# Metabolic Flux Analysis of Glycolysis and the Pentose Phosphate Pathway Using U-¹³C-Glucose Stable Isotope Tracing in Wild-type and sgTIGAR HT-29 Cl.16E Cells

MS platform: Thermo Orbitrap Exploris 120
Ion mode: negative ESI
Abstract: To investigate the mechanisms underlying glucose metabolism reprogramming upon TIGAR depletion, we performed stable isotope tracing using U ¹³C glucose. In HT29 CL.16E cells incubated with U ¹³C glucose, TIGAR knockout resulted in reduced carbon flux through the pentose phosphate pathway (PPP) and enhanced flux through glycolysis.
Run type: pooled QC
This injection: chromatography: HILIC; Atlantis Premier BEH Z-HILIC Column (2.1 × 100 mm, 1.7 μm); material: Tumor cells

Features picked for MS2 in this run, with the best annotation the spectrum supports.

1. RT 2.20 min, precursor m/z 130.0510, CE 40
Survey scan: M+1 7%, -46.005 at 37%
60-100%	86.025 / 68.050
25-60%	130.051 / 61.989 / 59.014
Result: The ion is C5H8NO3-.
Fragment ions: m/z 130.051 precursor | m/z 86.025 C3H4NO2- loss of C2H4O | m/z 68.050 C4H6N- loss of CH2O3 | m/z 59.014 C2H3O2- loss of C3H5NO

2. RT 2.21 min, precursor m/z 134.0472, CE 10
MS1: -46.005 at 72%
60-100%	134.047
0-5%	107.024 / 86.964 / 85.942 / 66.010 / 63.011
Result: The ion is C5H4N5-.

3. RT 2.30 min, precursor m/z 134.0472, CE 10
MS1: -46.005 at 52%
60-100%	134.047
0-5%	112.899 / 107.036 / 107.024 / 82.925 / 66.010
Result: The ion is C5H4N5-.
Fragment ions: m/z 134.047 precursor | m/z 107.036 C4H3N4- loss of HCN

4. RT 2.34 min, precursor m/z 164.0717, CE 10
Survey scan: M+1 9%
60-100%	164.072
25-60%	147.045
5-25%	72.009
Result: [M-H]- of C9H11NO2: Phenylalanine, NC(Cc1ccccc1)C(=O)O. Class: Carboxylic acids and derivatives.
Fragment ions: m/z 164.072 precursor | m/z 147.045 C9H7O2- loss of NH3 | m/z 72.009 C2H2NO2- loss of C7H8
Possible structures for C9H11NO2 [M-H]- (probability): 97% Phenylalanine, NC(Cc1ccccc1)C(=O)O | 3% something else

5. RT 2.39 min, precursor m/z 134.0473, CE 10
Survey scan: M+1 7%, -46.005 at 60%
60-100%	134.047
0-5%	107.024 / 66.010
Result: The ion is C5H4N5-.

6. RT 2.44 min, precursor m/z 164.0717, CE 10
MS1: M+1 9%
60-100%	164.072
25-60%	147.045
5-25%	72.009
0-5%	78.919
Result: C9H10NO2-; most likely C9H11NO2 as [M-H]-. No structure assigned.
Fragment ions: m/z 164.072 precursor | m/z 147.045 C9H7O2- loss of NH3 | m/z 72.009 C2H2NO2- loss of C7H8
Possible structures for C9H11NO2 [M-H]- (probability): 31% Phenylalanine, NC(Cc1ccccc1)C(=O)O | 69% something else

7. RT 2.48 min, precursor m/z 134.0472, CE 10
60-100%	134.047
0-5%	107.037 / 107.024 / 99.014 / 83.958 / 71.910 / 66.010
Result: The ion is C5H4N5-.
Fragment ions: m/z 134.047 precursor | m/z 107.037 C4H3N4- loss of HCN

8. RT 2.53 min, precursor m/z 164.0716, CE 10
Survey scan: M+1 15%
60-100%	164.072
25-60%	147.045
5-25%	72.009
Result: C9H10NO2-; most likely C9H11NO2 as [M-H]-. No structure assigned.
Fragment ions: m/z 164.072 precursor | m/z 147.045 C9H7O2- loss of NH3 | m/z 72.009 C2H2NO2- loss of C7H8
Possible structures for C9H11NO2 [M-H]- (probability): 33% Phenylalanine, NC(Cc1ccccc1)C(=O)O | 67% something else

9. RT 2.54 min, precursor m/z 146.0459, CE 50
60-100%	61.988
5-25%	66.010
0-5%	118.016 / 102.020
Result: The ion is C5H8NO4-.

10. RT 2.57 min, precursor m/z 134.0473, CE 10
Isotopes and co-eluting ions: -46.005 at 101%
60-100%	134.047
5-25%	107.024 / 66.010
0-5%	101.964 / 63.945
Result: The ion is C5H4N5-.

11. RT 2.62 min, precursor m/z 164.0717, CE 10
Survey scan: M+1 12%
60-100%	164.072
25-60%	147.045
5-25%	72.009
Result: [M-H]- of C9H11NO2: Phenylalanine, NC(Cc1ccccc1)C(=O)O. Class: Carboxylic acids and derivatives.
Fragment ions: m/z 164.072 precursor | m/z 147.045 C9H7O2- loss of NH3 | m/z 72.009 C2H2NO2- loss of C7H8
Possible structures for C9H11NO2 [M-H]- (probability): 97% Phenylalanine, NC(Cc1ccccc1)C(=O)O | 3% something else

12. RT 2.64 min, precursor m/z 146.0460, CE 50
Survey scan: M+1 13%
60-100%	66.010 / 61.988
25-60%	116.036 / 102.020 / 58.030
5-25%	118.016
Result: The ion is C5H8NO4-.
Fragment ions: m/z 116.036 C4H6NO3- loss of CH2O | m/z 102.020 C3H4NO3- loss of C2H4O | m/z 58.030 C2H4NO- loss of C3H4O3

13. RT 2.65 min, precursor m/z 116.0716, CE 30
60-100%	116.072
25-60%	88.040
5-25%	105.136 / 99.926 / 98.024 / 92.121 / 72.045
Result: C5H10NO2-; most likely C5H11NO2 as [M-H]-. No structure assigned.
Fragment ions: m/z 116.072 precursor | m/z 88.040 C3H6NO2- loss of C2H4 | m/z 72.045 C3H6NO- loss of C2H4O

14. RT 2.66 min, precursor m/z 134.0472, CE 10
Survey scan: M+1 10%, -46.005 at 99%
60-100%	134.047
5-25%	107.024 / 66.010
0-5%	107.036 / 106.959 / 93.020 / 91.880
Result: The ion is C5H4N5-.
Fragment ions: m/z 134.047 precursor | m/z 107.036 C4H3N4- loss of HCN

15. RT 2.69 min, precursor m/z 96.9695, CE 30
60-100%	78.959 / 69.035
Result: The ion is CH2ClO3-. May be an in-source fragment.
Fragment ions: m/z 78.959 CClO2- loss of H2O

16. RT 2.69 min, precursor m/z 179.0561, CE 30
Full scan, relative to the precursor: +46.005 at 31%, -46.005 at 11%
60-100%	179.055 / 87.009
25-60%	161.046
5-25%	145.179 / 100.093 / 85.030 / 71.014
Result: The ion is C6H11O6-.
Fragment ions: m/z 179.055 precursor | m/z 161.046 C6H9O5- loss of H2O | m/z 87.009 C3H3O3- loss of C3H8O3 | m/z 85.030 C4H5O2- loss of C2H6O4 | m/z 71.014 C3H3O2- loss of C3H8O4

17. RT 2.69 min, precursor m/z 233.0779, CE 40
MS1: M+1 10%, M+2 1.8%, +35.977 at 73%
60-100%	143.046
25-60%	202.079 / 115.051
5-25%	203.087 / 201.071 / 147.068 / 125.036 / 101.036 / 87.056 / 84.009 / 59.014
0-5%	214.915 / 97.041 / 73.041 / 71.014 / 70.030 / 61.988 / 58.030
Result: C8H13N2O6-; most likely C8H14N2O6 as [M-H]-. No structure assigned. Class: Carboxylic acids and derivatives.
Fragment ions: m/z 143.046 C5H7N2O3- loss of C3H6O3 | m/z 125.036 C5H5N2O2- loss of C3H8O4 | m/z 115.051 C4H7N2O2- loss of C4H6O4 | m/z 101.036 C3H5N2O2- loss of C5H8O4 | m/z 87.056 C3H7N2O- loss of C5H6O5 | m/z 84.009 C3H2NO2- loss of C5H11NO4 | m/z 73.041 C2H5N2O- loss of C6H8O5 | m/z 71.014 C3H3O2- loss of C5H10N2O4 | m/z 59.014 C2H3O2- loss of C6H10N2O4 | m/z 58.030 C2H4NO- loss of C6H9NO5
Possible structures for C8H14N2O6 [M-H]- (probability): 53% O=CNCC(=O)NC1OC(CO)C(O)C1O | 3% NC(=O)CN(C=O)C1OC(CO)C(O)C1O | 3% O=CNCC(=O)NC1OCC(O)C(O)C1O (in silico) | 41% something else

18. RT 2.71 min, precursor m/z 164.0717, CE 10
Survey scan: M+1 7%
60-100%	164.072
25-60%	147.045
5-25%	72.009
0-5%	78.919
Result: C9H10NO2-; most likely C9H11NO2 as [M-H]-. No structure assigned.
Fragment ions: m/z 164.072 precursor | m/z 147.045 C9H7O2- loss of NH3 | m/z 72.009 C2H2NO2- loss of C7H8
Possible structures for C9H11NO2 [M-H]- (probability): 30% Phenylalanine, NC(Cc1ccccc1)C(=O)O | 70% something else

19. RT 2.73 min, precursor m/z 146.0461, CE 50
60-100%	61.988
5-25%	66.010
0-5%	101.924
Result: The ion is C5H8NO4-.

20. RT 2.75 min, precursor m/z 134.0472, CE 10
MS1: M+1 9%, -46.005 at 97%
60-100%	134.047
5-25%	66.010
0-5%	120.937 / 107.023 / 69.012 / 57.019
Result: The ion is C5H4N5-.

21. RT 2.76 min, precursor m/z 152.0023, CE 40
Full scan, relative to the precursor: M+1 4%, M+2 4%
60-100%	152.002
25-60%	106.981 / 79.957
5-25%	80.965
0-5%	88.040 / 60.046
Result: The ion is C3H6NO4S-. Class: Organic sulfonic acids and derivatives.
Fragment ions: m/z 152.002 precursor | m/z 106.981 C2H3O3S- loss of CH3NO | m/z 88.040 C3H6NO2- loss of O2S | m/z 80.965 HO3S- loss of C3H5NO | m/z 60.046 C2H6NO- loss of CO3S

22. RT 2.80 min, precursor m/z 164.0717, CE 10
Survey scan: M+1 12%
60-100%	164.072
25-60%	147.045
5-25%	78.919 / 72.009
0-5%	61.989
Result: C9H10NO2-; most likely C9H11NO2 as [M-H]-. No structure assigned.
Fragment ions: m/z 164.072 precursor | m/z 147.045 C9H7O2- loss of NH3 | m/z 72.009 C2H2NO2- loss of C7H8
Possible structures for C9H11NO2 [M-H]- (probability): 41% Phenylalanine, NC(Cc1ccccc1)C(=O)O | 59% something else
